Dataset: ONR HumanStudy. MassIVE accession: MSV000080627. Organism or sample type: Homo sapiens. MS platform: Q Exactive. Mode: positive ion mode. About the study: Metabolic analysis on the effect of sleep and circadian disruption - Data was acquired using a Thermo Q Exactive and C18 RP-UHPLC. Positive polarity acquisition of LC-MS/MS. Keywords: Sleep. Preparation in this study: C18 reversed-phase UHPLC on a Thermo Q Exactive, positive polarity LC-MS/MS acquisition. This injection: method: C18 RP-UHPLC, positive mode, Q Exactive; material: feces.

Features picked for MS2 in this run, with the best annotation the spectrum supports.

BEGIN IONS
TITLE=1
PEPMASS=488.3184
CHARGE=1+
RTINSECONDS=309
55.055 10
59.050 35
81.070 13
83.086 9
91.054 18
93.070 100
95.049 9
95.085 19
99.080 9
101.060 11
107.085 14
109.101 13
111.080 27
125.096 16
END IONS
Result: Level 4: C25H42O8 | [M+NH4]+.
Peak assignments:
  m/z 55.055 C4H7+
  m/z 59.050 C3H7O+
  m/z 81.070 C6H9+
  m/z 83.086 C6H11+
  m/z 91.054 C7H7+
  m/z 93.070 C7H9+
  m/z 95.049 C6H7O+
  m/z 95.085 C7H11+
  m/z 99.080 C6H11O+
  m/z 101.060 C5H9O2+
  m/z 107.085 C8H11+
  m/z 109.101 C8H13+
  m/z 111.080 C7H11O+

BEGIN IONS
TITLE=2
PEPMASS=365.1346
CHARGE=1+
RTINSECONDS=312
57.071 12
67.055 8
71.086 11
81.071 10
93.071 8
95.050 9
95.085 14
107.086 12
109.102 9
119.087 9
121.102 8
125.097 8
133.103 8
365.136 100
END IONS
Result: Ion formula probably C20H22NaO5+. Confidence 0.75.
Peak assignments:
  m/z 57.071 C4H9+
  m/z 67.055 C5H7+
  m/z 71.086 C5H11+
  m/z 81.071 C6H9+
  m/z 93.071 C7H9+
  m/z 95.050 C6H7O+
  m/z 95.085 C7H11+
  m/z 107.086 C8H11+
  m/z 109.102 C8H13+
  m/z 119.087 C9H11+
  m/z 121.102 C9H13+
  m/z 133.103 C10H13+
  m/z 365.136 C20H22NaO5+ precursor

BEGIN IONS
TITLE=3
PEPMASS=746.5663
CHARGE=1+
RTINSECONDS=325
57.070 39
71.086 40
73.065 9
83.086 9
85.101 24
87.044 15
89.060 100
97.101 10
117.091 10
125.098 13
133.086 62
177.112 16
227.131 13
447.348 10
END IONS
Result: Ion C37H80NO13+, likely [M+NH4]+ of C37H76O13; structure open. Class: Organooxygen compounds. Confidence 0.94.
Ranked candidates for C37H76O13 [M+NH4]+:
  30% CCCCCCCCCCCCCOCCOCCOCCOCCOCCOCCOCCOCCOCCOCCOCCOCCO
  6% CC(C)CCCCCCCCCCOCCOCCOCCOCCOCCOCCOCCOCCOCCOCCOCCOCCO
  64% something else
Peak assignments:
  m/z 57.070 C4H9+
  m/z 71.086 C5H11+
  m/z 73.065 C4H9O+
  m/z 83.086 C6H11+
  m/z 85.101 C6H13+
  m/z 87.044 C4H7O2+
  m/z 89.060 C4H9O2+
  m/z 97.101 C7H13+
  m/z 117.091 C6H13O2+
  m/z 133.086 C6H13O3+
  m/z 177.112 C8H17O4+

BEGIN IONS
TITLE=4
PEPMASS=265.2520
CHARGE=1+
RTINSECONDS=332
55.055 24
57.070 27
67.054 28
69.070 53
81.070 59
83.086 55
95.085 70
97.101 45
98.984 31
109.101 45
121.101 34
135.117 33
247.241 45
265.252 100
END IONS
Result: The ion is C18H33O+. Class: Fatty Acyls. Confidence 1.00.
Peak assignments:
  m/z 55.055 C4H7+
  m/z 57.070 C4H9+
  m/z 67.054 C5H7+
  m/z 69.070 C5H9+
  m/z 81.070 C6H9+
  m/z 83.086 C6H11+
  m/z 95.085 C7H11+
  m/z 97.101 C7H13+
  m/z 109.101 C8H13+
  m/z 121.101 C9H13+
  m/z 135.117 C10H15+
  m/z 247.241 C18H31+ (loss of H2O)
  m/z 265.252 C18H33O+ precursor

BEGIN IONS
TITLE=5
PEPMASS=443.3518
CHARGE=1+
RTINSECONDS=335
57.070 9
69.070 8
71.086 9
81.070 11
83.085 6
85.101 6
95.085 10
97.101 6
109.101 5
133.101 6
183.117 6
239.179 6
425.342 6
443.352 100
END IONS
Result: Level 3: related to the [M+H-H2O]+ ion of cholestan-6-oxo-3,5-diol (LMST01010126), CC(C)CCCC(C)C1CCC2C3CC(=O)C4(O)CC(O)CCC4(C)C3CCC12C, with +C2H2O (+42.0106 Da). Ion formula C29H47O3+. The scaffold is a hypothesis.
Peak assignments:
  m/z 57.070 C4H9+
  m/z 69.070 C5H9+
  m/z 71.086 C5H11+
  m/z 81.070 C6H9+
  m/z 83.085 C6H11+
  m/z 95.085 C7H11+
  m/z 97.101 C7H13+
  m/z 109.101 C8H13+
  m/z 133.101 C10H13+
  m/z 425.342 C29H45O2+ (loss of H2O)
  m/z 443.352 C29H47O3+ precursor

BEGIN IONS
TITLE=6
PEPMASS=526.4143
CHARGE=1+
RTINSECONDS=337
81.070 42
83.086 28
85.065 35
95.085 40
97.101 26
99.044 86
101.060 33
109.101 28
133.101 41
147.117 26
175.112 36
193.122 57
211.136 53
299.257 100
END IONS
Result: The ion is C30H56NO6+. Confidence 0.94.
Peak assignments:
  m/z 81.070 C6H9+
  m/z 83.086 C6H11+
  m/z 85.065 C5H9O+
  m/z 95.085 C7H11+
  m/z 97.101 C7H13+
  m/z 99.044 C5H7O2+
  m/z 101.060 C5H9O2+
  m/z 109.101 C8H13+
  m/z 133.101 C10H13+
  m/z 147.117 C11H15+
  m/z 175.112 C12H15O+
  m/z 193.122 C12H17O2+
  m/z 299.257 C18H35O3+

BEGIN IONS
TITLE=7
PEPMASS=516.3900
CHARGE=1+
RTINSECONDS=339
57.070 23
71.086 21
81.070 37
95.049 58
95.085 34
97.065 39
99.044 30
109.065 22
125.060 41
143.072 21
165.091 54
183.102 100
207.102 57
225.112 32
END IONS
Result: The ion is C28H54NO7+. Confidence 0.97.
Peak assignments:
  m/z 57.070 C4H9+
  m/z 71.086 C5H11+
  m/z 81.070 C6H9+
  m/z 95.049 C6H7O+
  m/z 95.085 C7H11+
  m/z 97.065 C6H9O+
  m/z 99.044 C5H7O2+
  m/z 109.065 C7H9O+
  m/z 125.060 C7H9O2+
  m/z 165.091 C10H13O2+
  m/z 183.102 C10H15O3+
  m/z 207.102 C12H15O3+
  m/z 225.112 C12H17O4+

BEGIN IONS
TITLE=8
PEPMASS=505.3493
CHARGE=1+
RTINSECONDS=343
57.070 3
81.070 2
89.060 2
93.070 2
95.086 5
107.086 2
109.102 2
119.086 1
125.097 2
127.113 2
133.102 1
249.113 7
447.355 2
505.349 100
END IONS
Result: Ion C28H50NaO6+, likely [M+Na]+ of C28H50O6; structure open. Confidence 0.93.
Peak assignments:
  m/z 57.070 C4H9+
  m/z 81.070 C6H9+
  m/z 93.070 C7H9+
  m/z 95.086 C7H11+
  m/z 107.086 C8H11+
  m/z 109.102 C8H13+
  m/z 119.086 C9H11+
  m/z 133.102 C10H13+
  m/z 249.113 C14H17O4+
  m/z 505.349 C28H50NaO6+ precursor

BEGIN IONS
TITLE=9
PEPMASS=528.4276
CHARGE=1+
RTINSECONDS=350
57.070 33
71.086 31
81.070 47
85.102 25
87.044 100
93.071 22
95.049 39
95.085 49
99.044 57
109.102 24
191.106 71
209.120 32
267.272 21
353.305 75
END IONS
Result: The ion is C30H58NO6+. Confidence 0.95.
Peak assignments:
  m/z 57.070 C4H9+
  m/z 71.086 C5H11+
  m/z 81.070 C6H9+
  m/z 85.102 C6H13+
  m/z 87.044 C4H7O2+
  m/z 93.071 C7H9+
  m/z 95.049 C6H7O+
  m/z 95.085 C7H11+
  m/z 99.044 C5H7O2+
  m/z 109.102 C8H13+
  m/z 191.106 C12H15O2+
  m/z 353.305 C22H41O3+

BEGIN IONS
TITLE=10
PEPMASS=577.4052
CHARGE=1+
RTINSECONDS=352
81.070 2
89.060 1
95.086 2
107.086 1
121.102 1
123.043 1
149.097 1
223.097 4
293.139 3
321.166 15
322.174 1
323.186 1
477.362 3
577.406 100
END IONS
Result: Ion C32H58NaO7+, likely [M+Na]+ of C32H58O7; structure open. Confidence 0.93.
Peak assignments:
  m/z 81.070 C6H9+
  m/z 95.086 C7H11+
  m/z 107.086 C8H11+
  m/z 121.102 C9H13+
  m/z 149.097 C10H13O+
  m/z 223.097 C12H15O4+
  m/z 321.166 C16H26NaO5+
  m/z 477.362 C29H49O5+
  m/z 577.406 C32H58NaO7+ precursor

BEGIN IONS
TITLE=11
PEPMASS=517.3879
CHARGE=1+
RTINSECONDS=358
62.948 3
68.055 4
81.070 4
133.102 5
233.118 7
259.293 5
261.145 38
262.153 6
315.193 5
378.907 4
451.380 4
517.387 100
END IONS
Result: Ion C30H54NaO5+, likely [M+Na]+ of C30H54O5; structure open. Confidence 0.93.
Peak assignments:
  m/z 81.070 C6H9+
  m/z 133.102 C10H13+
  m/z 233.118 C14H17O3+
  m/z 261.145 C14H22NaO3+
  m/z 315.193 C18H28NaO3+
  m/z 451.380 C28H51O4+ (loss of C2H3NaO)
  m/z 517.387 C30H54NaO5+ precursor

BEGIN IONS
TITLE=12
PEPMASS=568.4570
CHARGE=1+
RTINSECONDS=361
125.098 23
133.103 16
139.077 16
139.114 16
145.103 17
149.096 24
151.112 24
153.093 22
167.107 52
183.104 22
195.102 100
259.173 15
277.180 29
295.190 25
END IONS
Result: The ion is C33H62NO6+. Confidence 0.99.
Peak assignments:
  m/z 149.096 C10H13O+
  m/z 151.112 C10H15O+
  m/z 167.107 C10H15O2+
  m/z 195.102 C11H15O3+
  m/z 277.180 C17H25O3+
  m/z 295.190 C17H27O4+

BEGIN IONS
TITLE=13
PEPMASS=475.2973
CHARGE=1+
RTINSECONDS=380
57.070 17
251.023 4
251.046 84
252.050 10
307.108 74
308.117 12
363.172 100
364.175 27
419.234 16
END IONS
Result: Ion C28H44O4P+, likely [M+H]+ of C28H43O4P; structure open. Confidence 0.90.
Ranked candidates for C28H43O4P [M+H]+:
  30% bis(2,4-ditert-butylphenyl) hydrogen phosphate, CC(C)(C)c1ccc(OP(=O)(O)Oc2ccc(C(C)(C)C)cc2C(C)(C)C)c(C(C)(C)C)c1
  7% bis(2,6-ditert-butylphenyl) hydrogen phosphate, CC(C)(C)c1cccc(C(C)(C)C)c1OP(=O)(O)Oc1c(C(C)(C)C)cccc1C(C)(C)C
  4% CC(C)(C)CC(C)(C)c1ccc(OP(=O)(O)Oc2ccc(C(C)(C)CC(C)(C)C)cc2)cc1
  3% bis(3,5-ditert-butylphenyl) hydrogen phosphate, CC(C)(C)c1cc(OP(=O)(O)Oc2cc(C(C)(C)C)cc(C(C)(C)C)c2)cc(C(C)(C)C)c1
  56% something else
Peak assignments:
  m/z 57.070 C4H9+
  m/z 251.046 C12H12O4P+
  m/z 307.108 C16H20O4P+
  m/z 363.172 C20H28O4P+
  m/z 419.234 C24H36O4P+ (loss of C4H8)

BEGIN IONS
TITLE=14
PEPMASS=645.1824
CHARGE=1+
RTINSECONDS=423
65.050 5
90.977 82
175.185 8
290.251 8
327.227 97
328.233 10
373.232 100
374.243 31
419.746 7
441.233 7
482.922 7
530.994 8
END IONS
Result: Best formula C32H31F3N2O7S as [M+H]+; not identified further.

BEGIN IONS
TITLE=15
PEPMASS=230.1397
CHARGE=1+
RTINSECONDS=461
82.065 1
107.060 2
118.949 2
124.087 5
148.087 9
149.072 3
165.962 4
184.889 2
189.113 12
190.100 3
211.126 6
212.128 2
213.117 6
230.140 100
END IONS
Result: The ion is C12H16N5+. Confidence 0.94.
Peak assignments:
  m/z 82.065 C5H8N+
  m/z 107.060 C6H7N2+
  m/z 124.087 C6H10N3+
  m/z 148.087 C8H10N3+ (loss of C4H6N2)
  m/z 189.113 C10H13N4+ (loss of C2H3N)
  m/z 230.140 C12H16N5+ precursor
